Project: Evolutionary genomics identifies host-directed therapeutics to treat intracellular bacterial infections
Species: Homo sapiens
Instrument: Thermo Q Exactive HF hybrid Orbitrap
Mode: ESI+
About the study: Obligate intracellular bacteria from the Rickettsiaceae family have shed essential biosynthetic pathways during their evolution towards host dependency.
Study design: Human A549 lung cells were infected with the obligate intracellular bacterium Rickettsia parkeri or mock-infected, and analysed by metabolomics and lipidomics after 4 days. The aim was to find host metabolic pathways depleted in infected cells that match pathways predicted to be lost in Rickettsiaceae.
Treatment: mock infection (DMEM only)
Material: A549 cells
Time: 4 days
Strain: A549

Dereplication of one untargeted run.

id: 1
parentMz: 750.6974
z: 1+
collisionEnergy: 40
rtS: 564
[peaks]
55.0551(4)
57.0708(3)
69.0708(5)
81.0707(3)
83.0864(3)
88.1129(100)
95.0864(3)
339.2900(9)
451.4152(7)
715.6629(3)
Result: The ion is C47H92NO5+. Likely class: Glycerolipids. (p = 0.98).
Peak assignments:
  69.0708 = C5H9+

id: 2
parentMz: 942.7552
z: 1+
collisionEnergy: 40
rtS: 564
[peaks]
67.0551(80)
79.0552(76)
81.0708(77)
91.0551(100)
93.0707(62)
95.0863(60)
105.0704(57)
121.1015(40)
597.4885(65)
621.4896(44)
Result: The ion is C61H100NO6+. Likely class: Glycerolipids. (p = 1.00).
Peak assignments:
  621.4896 = C41H65O4+
  121.1015 = C9H13+
  105.0704 = C8H9+
  95.0863 = C7H11+
  93.0707 = C7H9+
  91.0551 = C7H7+
  81.0708 = C6H9+
  79.0552 = C6H7+
  67.0551 = C5H7+

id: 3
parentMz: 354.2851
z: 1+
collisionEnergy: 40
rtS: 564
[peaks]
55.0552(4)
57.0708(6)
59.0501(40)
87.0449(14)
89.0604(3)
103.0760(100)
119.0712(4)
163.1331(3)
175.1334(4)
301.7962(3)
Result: C17H40NO6+; most likely C17H36O6 as [M+NH4]+. No structure assigned. Likely class: Organooxygen compounds. (p = 0.95).
Peak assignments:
  103.0760 = C5H11O2+
  87.0449 = C4H7O2+
  59.0501 = C3H7O+
  57.0708 = C4H9+
Possible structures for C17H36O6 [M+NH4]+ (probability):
  CCCCOCCOCCOCOCCOCCOCCCC (0.38)
  other (0.62)

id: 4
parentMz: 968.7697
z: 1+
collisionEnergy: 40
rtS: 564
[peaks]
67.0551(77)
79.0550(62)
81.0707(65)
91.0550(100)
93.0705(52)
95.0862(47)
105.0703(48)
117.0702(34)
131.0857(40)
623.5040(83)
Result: The ion is C63H102NO6+. Likely class: Glycerolipids. (p = 1.00).
Peak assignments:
  131.0857 = C10H11+
  117.0702 = C9H9+
  105.0703 = C8H9+
  95.0862 = C7H11+
  93.0705 = C7H9+
  91.0550 = C7H7+
  81.0707 = C6H9+
  79.0550 = C6H7+
  67.0551 = C5H7+

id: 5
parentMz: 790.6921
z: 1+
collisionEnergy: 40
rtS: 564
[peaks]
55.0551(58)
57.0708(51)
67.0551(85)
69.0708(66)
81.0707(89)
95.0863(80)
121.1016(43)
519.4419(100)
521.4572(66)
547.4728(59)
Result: Level 3: TG 46:3 | C49H88O6 | [M+NH4]+.
Peak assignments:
  121.1016 = C9H13+
  95.0863 = C7H11+
  81.0707 = C6H9+
  69.0708 = C5H9+
  67.0551 = C5H7+
  57.0708 = C4H9+
  55.0551 = C4H7+

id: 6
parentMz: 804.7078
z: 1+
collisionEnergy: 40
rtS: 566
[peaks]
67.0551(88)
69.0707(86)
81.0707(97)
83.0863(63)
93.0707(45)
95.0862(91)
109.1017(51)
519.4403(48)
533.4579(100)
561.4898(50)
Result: C50H94NO6+; most likely C50H90O6 as [M+NH4]+. No structure assigned. Likely class: Glycerolipids. (p = 0.98).
Peak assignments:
  561.4898 = C36H65O4+
  533.4579 = C34H61O4+
  109.1017 = C8H13+
  95.0862 = C7H11+
  93.0707 = C7H9+
  83.0863 = C6H11+
  81.0707 = C6H9+
  69.0707 = C5H9+
  67.0551 = C5H7+

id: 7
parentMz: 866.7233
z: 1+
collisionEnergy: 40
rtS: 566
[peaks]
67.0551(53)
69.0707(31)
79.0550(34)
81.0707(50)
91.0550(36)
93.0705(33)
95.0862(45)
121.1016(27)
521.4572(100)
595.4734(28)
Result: [M+NH4]+ of TG 52:7, C55H92O6 (rule-based lipid annotation).
Peak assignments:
  121.1016 = C9H13+
  95.0862 = C7H11+
  93.0705 = C7H9+
  91.0550 = C7H7+
  81.0707 = C6H9+
  79.0550 = C6H7+
  69.0707 = C5H9+
  67.0551 = C5H7+

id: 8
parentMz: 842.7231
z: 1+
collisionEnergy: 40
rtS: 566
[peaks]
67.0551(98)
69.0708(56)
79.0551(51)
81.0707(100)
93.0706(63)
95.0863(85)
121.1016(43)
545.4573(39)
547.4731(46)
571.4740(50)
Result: triacylglycerol; TG 50:5; C53H92O6; [M+NH4]+.
Peak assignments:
  571.4740 = C37H63O4+
  121.1016 = C9H13+
  95.0863 = C7H11+
  93.0706 = C7H9+
  81.0707 = C6H9+
  79.0551 = C6H7+
  69.0708 = C5H9+
  67.0551 = C5H7+

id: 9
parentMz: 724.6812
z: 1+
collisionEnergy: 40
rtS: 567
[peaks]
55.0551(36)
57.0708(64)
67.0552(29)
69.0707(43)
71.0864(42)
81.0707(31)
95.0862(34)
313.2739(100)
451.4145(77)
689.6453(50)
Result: Fragments are those of a diacylglycerol. Mass fits DG 16:0_26:1, C45H86O5, as [M+NH4]+.
Peak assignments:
  95.0862 = C7H11+
  81.0707 = C6H9+
  71.0864 = C5H11+
  69.0707 = C5H9+
  67.0552 = C5H7+
  57.0708 = C4H9+
  55.0551 = C4H7+

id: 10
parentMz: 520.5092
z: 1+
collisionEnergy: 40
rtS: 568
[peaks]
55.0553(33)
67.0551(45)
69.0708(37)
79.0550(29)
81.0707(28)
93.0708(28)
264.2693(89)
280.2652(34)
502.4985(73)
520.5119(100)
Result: The ion is C34H66NO2+. (p = 0.99).
Peak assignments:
  520.5119 = precursor
  280.2652 = C18H34NO+
  264.2693 = C18H34N+
  93.0708 = C7H9+
  81.0707 = C6H9+
  79.0550 = C6H7+
  69.0708 = C5H9+
  67.0551 = C5H7+
  55.0553 = C4H7+

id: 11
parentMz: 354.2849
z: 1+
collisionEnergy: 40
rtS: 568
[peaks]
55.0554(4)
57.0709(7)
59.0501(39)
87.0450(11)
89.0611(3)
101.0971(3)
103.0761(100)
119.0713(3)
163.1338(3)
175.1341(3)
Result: C17H40NO6+; most likely C17H36O6 as [M+NH4]+. No structure assigned. Likely class: Organooxygen compounds. (p = 0.95).
Peak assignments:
  103.0761 = C5H11O2+
  87.0450 = C4H7O2+
  59.0501 = C3H7O+
  57.0709 = C4H9+
Possible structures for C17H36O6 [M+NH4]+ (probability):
  CCCCOCCOCCOCOCCOCCOCCCC (0.38)
  other (0.62)

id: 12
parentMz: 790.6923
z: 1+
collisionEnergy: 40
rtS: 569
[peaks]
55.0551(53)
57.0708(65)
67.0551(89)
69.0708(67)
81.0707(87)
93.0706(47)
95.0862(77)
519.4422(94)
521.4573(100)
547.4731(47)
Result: Level 3: TG 46:3 | C49H88O6 | [M+NH4]+.
Peak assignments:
  519.4422 = C33H59O4+
  95.0862 = C7H11+
  93.0706 = C7H9+
  81.0707 = C6H9+
  69.0708 = C5H9+
  67.0551 = C5H7+
  57.0708 = C4H9+
  55.0551 = C4H7+
